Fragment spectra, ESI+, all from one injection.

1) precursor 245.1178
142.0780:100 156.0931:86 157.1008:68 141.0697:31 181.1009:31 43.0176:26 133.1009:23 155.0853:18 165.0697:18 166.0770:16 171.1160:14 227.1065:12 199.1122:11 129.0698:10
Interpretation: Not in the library, but it fragments like Pterosin A (Cc1cc2c(c(C)c1CCO)C(=O)C(C)(CO)C2) offset by -4.0313 = -H4. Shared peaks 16, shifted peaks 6. Likely C15H16O3, observed as [M+H]+. The link is tentative. Retention 90 s.
Peaks:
- 129.0698 = C10H9+ (C5H8O3 lost)
- 133.1009 = C10H13+ (C5H4O3 lost)
- 141.0697 = C11H9+ (C4H8O3 lost)
- 142.0780 = C11H10+•
- 155.0853 = C12H11+ (C3H6O3 lost)
- 156.0931 = C12H12+•
- 157.1008 = C12H13+ (C3H4O3 lost)
- 165.0697 = C13H9+ (C2H8O3 lost)
- 166.0770 = C13H10+•
- 171.1160 = C13H15+ (C2H2O3 lost)
- 181.1009 = C14H13+ (CH2O2 + H2O lost)
- 199.1122 = C14H15O+ (CH2O2 lost)

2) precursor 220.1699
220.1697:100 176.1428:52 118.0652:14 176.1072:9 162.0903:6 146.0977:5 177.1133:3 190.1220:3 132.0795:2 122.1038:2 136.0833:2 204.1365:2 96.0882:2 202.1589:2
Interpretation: Likely formula C14H21NO ([M+H]+, ion C14H22NO+). Retention 87 s.
Peaks:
- 118.0652 = C8H8N+ (C6H14O lost)
- 132.0795 = C9H10N+ (C5H12O lost)
- 162.0903 = C10H12NO+ (C4H10 lost)
- 176.1072 = C11H14NO+ (C3H8 lost)
- 176.1428 = C12H18N+ (C2H4O lost)
- 190.1220 = C12H16NO+ (C2H6 lost)
- 220.1697 = precursor
Ranked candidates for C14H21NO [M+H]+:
- 4-(4-butylphenyl)morpholine, CCCCc1ccc(N2CCOCC2)cc1, p=0.14
- 4-[4-(2-methylpropyl)phenyl]morpholine, CC(C)Cc1ccc(N2CCOCC2)cc1, p=0.05
- 4-[3-(2-methylpropyl)phenyl]morpholine, CC(C)Cc1cccc(N2CCOCC2)c1, p=0.04
- something else, p=0.77

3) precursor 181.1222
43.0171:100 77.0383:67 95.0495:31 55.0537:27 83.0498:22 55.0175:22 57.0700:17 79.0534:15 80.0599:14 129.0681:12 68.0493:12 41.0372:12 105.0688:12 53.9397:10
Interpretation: Likely formula C11H16O2 ([M+H]+, ion C11H17O2+). Retention 85 s.
Peaks:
- 43.0171 = C2H3O+ (C9H14O lost)
- 55.0175 = C3H3O+ (C8H14O lost)
- 55.0537 = C4H7+ (C7H10O2 lost)
- 57.0700 = C4H9+ (C7H8O2 lost)
- 77.0383 = C6H5+ (C5H12O2 lost)
- 79.0534 = C6H7+ (C5H10O2 lost)
- 83.0498 = C5H7O+ (C6H10O lost)
- 95.0495 = C6H7O+ (C5H10O lost)
- 105.0688 = C8H9+ (C3H8O2 lost)

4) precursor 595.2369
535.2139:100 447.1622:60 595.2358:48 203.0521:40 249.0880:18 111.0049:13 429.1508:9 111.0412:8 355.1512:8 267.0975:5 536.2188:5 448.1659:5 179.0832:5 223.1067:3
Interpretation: Likely formula C27H40O13 ([M+Na]+, ion C27H40NaO13+). Retention 91 s.
Peaks:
- 111.0049 = C3H4NaO3+
- 111.0412 = C4H8NaO2+
- 203.0521 = C6H12NaO6+
- 249.0880 = C15H14NaO2+
- 267.0975 = C15H16NaO3+
- 355.1512 = C19H24NaO5+
- 429.1508 = C21H26NaO8+ (C6H14O5 lost)
- 447.1622 = C21H28NaO9+ (C6H12O4 lost)
- 535.2139 = C25H36NaO11+ (C2H4O2 lost)
- 595.2358 = precursor

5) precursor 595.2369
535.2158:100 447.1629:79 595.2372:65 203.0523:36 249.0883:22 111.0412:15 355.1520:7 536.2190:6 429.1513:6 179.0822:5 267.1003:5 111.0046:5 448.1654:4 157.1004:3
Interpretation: Likely formula C27H40O13 ([M+Na]+, ion C27H40NaO13+). Likely class: Prenol lipids. Retention 89 s.
Peaks:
- 111.0046 = C3H4NaO3+
- 111.0412 = C4H8NaO2+
- 203.0523 = C6H12NaO6+
- 249.0883 = C15H14NaO2+
- 355.1520 = C19H24NaO5+
- 429.1513 = C21H26NaO8+ (C6H14O5 lost)
- 447.1629 = C21H28NaO9+ (C6H12O4 lost)
- 595.2372 = precursor

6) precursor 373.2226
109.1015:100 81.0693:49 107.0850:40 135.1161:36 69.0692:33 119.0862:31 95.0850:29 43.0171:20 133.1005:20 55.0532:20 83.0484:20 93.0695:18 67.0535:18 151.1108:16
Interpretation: [M+H]+ of C19H32O7. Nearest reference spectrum Megastigm-5-en-4-one 9-glucoside, C1(CO)OC(OC(C)CCC2=C(C)C(=O)CCC2(C)C)C(O)C(O)C1O; the fit is partial, so an isomer is as likely. Retention 89 s.
Peaks:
- 43.0171 = C2H3O+
- 55.0532 = C4H7+
- 67.0535 = C5H7+
- 69.0692 = C5H9+
- 81.0693 = C6H9+
- 83.0484 = C5H7O+
- 93.0695 = C7H9+
- 95.0850 = C7H11+
- 107.0850 = C8H11+
- 109.1015 = C8H13+
- 119.0862 = C9H11+
- 133.1005 = C10H13+
- 135.1161 = C10H15+
- 151.1108 = C10H15O+

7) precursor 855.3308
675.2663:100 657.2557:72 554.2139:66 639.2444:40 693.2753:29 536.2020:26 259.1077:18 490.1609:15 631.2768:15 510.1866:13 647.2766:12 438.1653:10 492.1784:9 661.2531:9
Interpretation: Likely formula C41H50N4O16 ([M+H]+, ion C41H51N4O16+). Retention 95 s.
Peaks:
- 259.1077 = C14H15N2O3+
- 438.1653 = C23H24N3O6+
- 490.1609 = C26H24N3O7+
- 693.2753 = C35H41N4O11+ (C6H10O5 lost)

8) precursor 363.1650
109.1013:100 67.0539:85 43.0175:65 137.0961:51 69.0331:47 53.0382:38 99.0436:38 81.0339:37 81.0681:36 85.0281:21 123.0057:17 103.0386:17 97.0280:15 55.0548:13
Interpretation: Likely formula C16H26O9 ([M+H]+, ion C16H27O9+). Retention 85 s.
Peaks:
- 43.0175 = C2H3O+
- 53.0382 = C4H5+
- 55.0548 = C4H7+
- 67.0539 = C5H7+
- 69.0331 = C4H5O+
- 81.0339 = C5H5O+
- 85.0281 = C4H5O2+
- 97.0280 = C5H5O2+
- 99.0436 = C5H7O2+
- 103.0386 = C4H7O3+
- 109.1013 = C8H13+
- 137.0961 = C9H13O+

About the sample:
Organism or sample type: Thapsia garganica
Preparation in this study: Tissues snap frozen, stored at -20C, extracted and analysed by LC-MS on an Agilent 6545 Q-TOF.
Title: Thapsia Chemical Defense
Keywords: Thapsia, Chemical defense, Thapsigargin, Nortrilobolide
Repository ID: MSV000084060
